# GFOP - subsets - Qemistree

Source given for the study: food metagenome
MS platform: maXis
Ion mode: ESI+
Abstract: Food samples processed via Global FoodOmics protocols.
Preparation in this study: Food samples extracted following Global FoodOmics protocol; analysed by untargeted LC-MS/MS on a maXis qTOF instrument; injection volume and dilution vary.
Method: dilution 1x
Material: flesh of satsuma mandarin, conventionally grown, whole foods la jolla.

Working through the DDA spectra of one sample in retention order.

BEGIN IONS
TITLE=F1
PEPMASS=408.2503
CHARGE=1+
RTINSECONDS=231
70.0671 8 C4H8N+
86.0982 52 C5H12N+
104.0543 9
120.0829 100 C8H10N+
129.1055 14
136.0775 80 C8H10NO+
137.0621 12 C8H9O2+
137.0800 12
165.1040 7 C9H13N2O+
167.0833 19 C8H11N2O2+
177.1044 15 C10H13N2O+
179.0714 27 C10H11O3+
185.1669 21 C10H21N2O+
196.0976 39 C10H14NO3+
197.1044 7
197.1289 12 C10H17N2O2+
202.0882 9 C12H12NO2+
213.1641 9 C16H21+
242.1454 8
249.1603 14 C14H21N2O2+
256.1686 7 C12H22N3O3+
295.1675 7 C15H23N2O4+
END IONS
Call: Ion C21H34N3O5+, likely [M+H]+ of C21H33N3O5; structure open. Class: Polypeptides.

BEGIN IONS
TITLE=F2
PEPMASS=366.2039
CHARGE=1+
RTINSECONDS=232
86.0985 7 C5H12N+
103.0574 5
114.0916 4
120.0822 100 C8H10N+
121.0857 10
132.1050 8
143.0824 5
159.1142 36
162.0919 4
173.1302 3 C8H17N2O2+
180.1033 15 C10H14NO2+
207.1147 6 C11H15N2O2+
219.1349 6 C9H19N2O4+
END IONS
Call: Level 3: related to the [M+H]+ ion of Phenylalanylisoleucine, CCC(C)C(NC(=O)C(N)Cc1ccccc1)C(=O)O, with +C3H5NO2 (+87.0320 Da). Likely C18H27N3O5, observed as [M+H]+. The scaffold is a hypothesis.

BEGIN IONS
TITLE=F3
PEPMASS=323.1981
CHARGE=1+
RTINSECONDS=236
86.0979 6 C5H12N+
91.0551 5 C7H7+
119.0499 10 C8H7O+
120.0830 7 C8H10N+
136.0775 100 C8H10NO+
137.0789 8
147.0446 7 C9H7O2+
151.0763 10 C9H11O2+
193.0872 11 C11H13O3+
194.0909 4
210.1143 16 C11H16NO3+
END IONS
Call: Ion C17H27N2O4+, likely [M+H]+ of C17H26N2O4; structure open. Class: Carboxylic acids and derivatives.
Possible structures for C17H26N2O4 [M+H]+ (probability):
  CCOC(=O)C(Cc1ccc(O)cc1)NC(=O)C(N)CC(C)C (in silico) 0.16
  other 0.84
